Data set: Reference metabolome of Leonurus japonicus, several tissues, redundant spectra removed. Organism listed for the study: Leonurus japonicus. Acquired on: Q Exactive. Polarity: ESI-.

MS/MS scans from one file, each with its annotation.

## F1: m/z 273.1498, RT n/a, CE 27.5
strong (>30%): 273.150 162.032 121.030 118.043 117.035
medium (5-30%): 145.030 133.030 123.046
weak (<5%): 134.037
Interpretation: C17H21O3-; most likely C17H22O3 as [M-H]-. No structure assigned. Estimated probability 0.93.
Structure candidates for C17H22O3 [M-H]-, most likely first: CCCCCC=CCOC(=O)C=Cc1ccc(O)cc1 (in silico): 10% | not listed: 90%
Peak assignments: 273.150: C17H21O3- precursor | 162.032: C9H6O3-• | 145.030: C9H5O2- (loss of C8H16O) | 133.030: C8H5O2- (loss of C9H16O) | 123.046: C7H7O2- (loss of C10H14O) | 121.030: C7H5O2- (loss of C10H16O) | 118.043: C8H6O-• | 117.035: C8H5O- (loss of C9H16O2)

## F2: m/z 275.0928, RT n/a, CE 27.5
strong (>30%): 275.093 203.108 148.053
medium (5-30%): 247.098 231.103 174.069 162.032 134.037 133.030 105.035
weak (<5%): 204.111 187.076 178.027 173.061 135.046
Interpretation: C15H15O5-; most likely C15H16O5 as [M-H]-. No structure assigned. Estimated probability 0.99.
Structure candidates for C15H16O5 [M-H]-, most likely first: Fuscin, CC1OC(=O)C=C2C3=C(OC(C)(C)CC3)C(=O)C(O)=C21: 19% | CC(C)=CCOc1c(C)c(O)c2c(c1C=O)COC2=O (in silico): 4% | COc1c(C)c2c(c(O)c1CC=C(C)C=O)C(=O)OC2: 3% | not listed: 74%
Peak assignments: 275.093: C15H15O5- precursor | 247.098: C14H15O4- (loss of CO) | 231.103: C14H15O3- (loss of CO2) | 203.108: C13H15O2- (loss of C2O3) | 187.076: C12H11O2- (loss of C3H4O3) | 174.069: C11H10O2-• | 173.061: C11H9O2- (loss of C4H6O3) | 162.032: C9H6O3-• | 148.053: C9H8O2-• | 135.046: C8H7O2- (loss of C7H8O3) | 134.037: C8H6O2-• | 133.030: C8H5O2- (loss of C7H10O3) | 105.035: C7H5O- (loss of C8H10O4)

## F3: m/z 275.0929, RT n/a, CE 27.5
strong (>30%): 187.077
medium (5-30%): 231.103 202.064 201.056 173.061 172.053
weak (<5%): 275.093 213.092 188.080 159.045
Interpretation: C15H15O5-; most likely C15H16O5 as [M-H]-. No structure assigned. Estimated probability 0.98.
Structure candidates for C15H16O5 [M-H]-, most likely first: Ascochitine, CCC(C)c1occ2c(O)c(C(=O)O)c(=O)cc-2c1C: 16% | CC(O)CC=CC1=CC2=CC(=O)C(C)(O)C(=O)C2=CO1: 13% | not listed: 71%
Peak assignments: 275.093: C15H15O5- precursor | 231.103: C14H15O3- (loss of CO2) | 213.092: C14H13O2- (loss of CH2O3) | 202.064: C12H10O3-• | 201.056: C12H9O3- (loss of C3H6O2) | 187.077: C12H11O2- (loss of C3H4O3) | 173.061: C11H9O2- (loss of C4H6O3) | 172.053: C11H8O2-• | 159.045: C10H7O2- (loss of C5H8O3)

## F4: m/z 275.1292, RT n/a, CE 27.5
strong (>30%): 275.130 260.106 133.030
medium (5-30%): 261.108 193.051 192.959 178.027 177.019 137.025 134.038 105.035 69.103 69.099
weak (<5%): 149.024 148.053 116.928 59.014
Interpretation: C16H19O4-; most likely C16H20O4 as [M-H]-. No structure assigned. Estimated probability 0.98.
Structure candidates for C16H20O4 [M-H]-, most likely first: cyclohexyl (E)-3-(4-hydroxy-3-methoxyphenyl)prop-2-enoate, COc1cc(C=CC(=O)OC2CCCCC2)ccc1O: 10% | hex-3-enyl 3-(4-hydroxy-3-methoxyphenyl)prop-2-enoate, CCC=CCCOC(=O)C=Cc1ccc(O)c(OC)c1: 6% | not listed: 84%
Peak assignments: 275.130: C16H19O4- precursor | 260.106: C15H16O4-• | 193.051: C10H9O4- (loss of C6H10) | 178.027: C9H6O4-• | 177.019: C9H5O4- (loss of C7H14) | 149.024: C8H5O3- (loss of C8H14O) | 137.025: C7H5O3- (loss of C9H14O) | 134.038: C8H6O2-• | 133.030: C8H5O2- (loss of C8H14O2) | 105.035: C7H5O- (loss of C9H14O3) | 59.014: C2H3O2-

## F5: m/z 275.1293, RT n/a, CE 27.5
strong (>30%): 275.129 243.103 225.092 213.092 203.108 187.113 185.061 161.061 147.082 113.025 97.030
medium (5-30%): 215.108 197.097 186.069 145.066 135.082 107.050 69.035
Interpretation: The ion is C16H19O4-. Estimated probability 1.00.
Peak assignments: 275.129: C16H19O4- precursor | 243.103: C15H15O3- (loss of CH4O) | 225.092: C15H13O2- (loss of CH6O2) | 215.108: C14H15O2- (loss of C2H4O2) | 213.092: C14H13O2- (loss of C2H6O2) | 203.108: C13H15O2- (loss of C3H4O2) | 197.097: C14H13O- (loss of C2H6O3) | 187.113: C13H15O- (loss of C3H4O3) | 186.069: C12H10O2-• | 185.061: C12H9O2- (loss of C4H10O2) | 161.061: C10H9O2- (loss of C6H10O2) | 147.082: C10H11O- (loss of C6H8O3) | 145.066: C10H9O- (loss of C6H10O3) | 135.082: C9H11O- (loss of C7H8O3) | 113.025: C5H5O3- (loss of C11H14O) | 107.050: C7H7O- (loss of C9H12O3) | 97.030: C5H5O2- (loss of C11H14O2) | 69.035: C4H5O-

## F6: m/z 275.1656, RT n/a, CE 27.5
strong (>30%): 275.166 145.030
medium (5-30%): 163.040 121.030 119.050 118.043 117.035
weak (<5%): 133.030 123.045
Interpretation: C17H23O3-; most likely C17H24O3 as [M-H]-. No structure assigned. Estimated probability 0.98.
Peak assignments: 275.166: C17H23O3- precursor | 163.040: C9H7O3- (loss of C8H16) | 145.030: C9H5O2- (loss of C8H18O) | 133.030: C8H5O2- (loss of C9H18O) | 123.045: C7H7O2- (loss of C10H16O) | 121.030: C7H5O2- (loss of C10H18O) | 119.050: C8H7O- (loss of C9H16O2) | 118.043: C8H6O-• | 117.035: C8H5O- (loss of C9H18O2)

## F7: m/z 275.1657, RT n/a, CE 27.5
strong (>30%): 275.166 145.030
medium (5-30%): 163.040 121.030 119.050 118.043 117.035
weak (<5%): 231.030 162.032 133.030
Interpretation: C17H23O3-; most likely C17H24O3 as [M-H]-. No structure assigned. Class: Cinnamic acids and derivatives. Estimated probability 0.98.
Peak assignments: 275.166: C17H23O3- precursor | 163.040: C9H7O3- (loss of C8H16) | 145.030: C9H5O2- (loss of C8H18O) | 133.030: C8H5O2- (loss of C9H18O) | 121.030: C7H5O2- (loss of C10H18O) | 119.050: C8H7O- (loss of C9H16O2) | 118.043: C8H6O-• | 117.035: C8H5O- (loss of C9H18O2)

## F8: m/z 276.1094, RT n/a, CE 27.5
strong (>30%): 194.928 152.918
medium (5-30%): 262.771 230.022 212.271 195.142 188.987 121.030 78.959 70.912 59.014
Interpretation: Unknown.
